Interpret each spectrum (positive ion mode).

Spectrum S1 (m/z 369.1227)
327.0760; 100 "C18H16O4P+ (C3H6 lost)" / 369.1244; 16 "precursor" / 233.0347; 7 "C12H10O3P+" / 109.1005; 6 "C8H13+" / 95.0849; 5 "C7H11+" / 139.0567; 5 / 105.0692; 5 "C8H9+" / 81.0695; 4 "C6H9+"
131.0846; 4 "C10H11+" / 107.0849; 4 "C8H11+"
Call: Likely formula C21H21O4P ([M+H]+, ion C21H22O4P+). (p = 0.98). tR 640 s.
Structure candidates for C21H21O4P [M+H]+, most likely first: 2-Isopropylphenyl diphenyl phosphate, CC(C)c1ccccc1OP(=O)(Oc1ccccc1)Oc1ccccc1: 25%; diphenyl (4-propan-2-ylphenyl) phosphate, CC(C)c1ccc(OP(=O)(Oc2ccccc2)Oc2ccccc2)cc1: 11%; diphenyl (3-propan-2-ylphenyl) phosphate, CC(C)c1cccc(OP(=O)(Oc2ccccc2)Oc2ccccc2)c1: 3%; none of these: 61%

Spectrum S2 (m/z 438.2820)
149.0223; 100 "C8H5O3+" / 143.1057; 36 "C8H15O2+" / 125.0952; 29 "C8H13O+" / 97.1005; 17 "C7H13+" / 167.0327; 8 "C8H7O4+" / 83.0851; 5 "C6H11+"
Call: Composition C24H40NO6+; not identified further. (p = 0.95). tR 641 s.

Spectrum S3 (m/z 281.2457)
281.2455; 100 "precursor" / 97.1005; 46 "C7H13+" / 109.1004; 22 "C8H13+" / 149.1314; 17 "C11H17+" / 123.1159; 17 "C9H15+" / 223.2040; 16 "C15H27O+ (C3H6O lost)" / 141.1263; 15 "C9H17O+" / 137.1315; 14 "C10H17+"
205.1936; 11 "C15H25+ (C3H8O2 lost)" / 165.1626; 11 "C12H21+"
Call: Composition C18H33O2+; not identified further. (p = 1.00). tR 639 s.

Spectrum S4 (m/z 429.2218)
429.2219; 100 "precursor" / 317.0975; 12 "C15H18NaO6+" / 169.0824; 9 "C7H14NaO3+" / 301.1394; 2 "C16H22NaO4+" / 189.0145; 2 "C8H6NaO4+" / 109.1004; 2 "C8H13+" / 171.0041; 2 / 81.0695; 2 "C6H9+"
95.0849; 2 "C7H11+" / 123.1160; 2 "C9H15+"
Call: Likely formula C23H34O6 ([M+Na]+, ion C23H34NaO6+). (p = 0.93). tR 636 s.

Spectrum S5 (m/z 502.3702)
89.0592; 100 / 133.0851; 67 / 121.0640; 59 "C8H9O+" / 359.2043; 45 "C18H31O7+" / 165.0900; 38 "C10H13O2+" / 291.2299; 36 / 485.3442; 27 "C27H49O7+ (NH3 lost)" / 85.1008; 23 "C6H13+"
177.1112; 20 / 247.2041; 18 "C17H27O+"
Call: Composition C27H52NO7+; not identified further. Likely class: Benzene and substituted derivatives. (p = 1.00). tR 634 s.

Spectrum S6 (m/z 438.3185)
149.0224; 100 "C8H5O3+" / 420.3079; 48 "C25H42NO4+ (H2O lost)" / 438.3193; 28 "precursor" / 125.0952; 27 "C8H13O+" / 143.1057; 25 "C8H15O2+" / 402.2980; 22 "C25H40NO3+ (2 H2O lost)" / 97.1006; 20 "C7H13+" / 343.2609; 18 "C23H35O2+ (C2H9NO3 lost)"
318.2771; 17 "C21H36NO+" / 95.0849; 17 "C7H11+"
Call: Composition C25H44NO5+; not identified further. (p = 0.94). tR 640 s.

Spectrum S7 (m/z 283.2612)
95.0849; 100 "C7H11+" / 83.0851; 95 "C6H11+" / 97.1005; 91 "C7H13+" / 135.1158; 81 "C10H15+" / 81.0695; 75 "C6H9+" / 121.1003; 74 "C9H13+" / 247.2404; 72 "C18H31+ (2 H2O lost)" / 149.1315; 71 "C11H17+"
109.1004; 65 "C8H13+" / 85.1007; 58 "C6H13+"
Call: Composition C18H35O2+; not identified further. (p = 1.00). tR 632 s.

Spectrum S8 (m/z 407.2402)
149.0223; 100 "C8H5O3+" / 129.0900; 12 "C7H13O2+" / 83.0851; 11 "C6H11+" / 167.0327; 8 "C8H7O4+" / 111.0797; 7 "C7H11O+"
Call: Likely formula C23H34O6 ([M+H]+, ion C23H35O6+). (p = 0.99). tR 634 s.

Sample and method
Source given for the study: environmental samples
MS platform: Q Exactive
Preparation in this study: Seawater DOM extracted by PPL solid-phase extraction; aerosol samples collected on filters; LC-MS/MS on Q Exactive; 10 uL injection for DOM.
Setting: BEAST 2018 mesocosm experiment
Bloom: 2
Material: sea spray aerosol
Time: time point A
Data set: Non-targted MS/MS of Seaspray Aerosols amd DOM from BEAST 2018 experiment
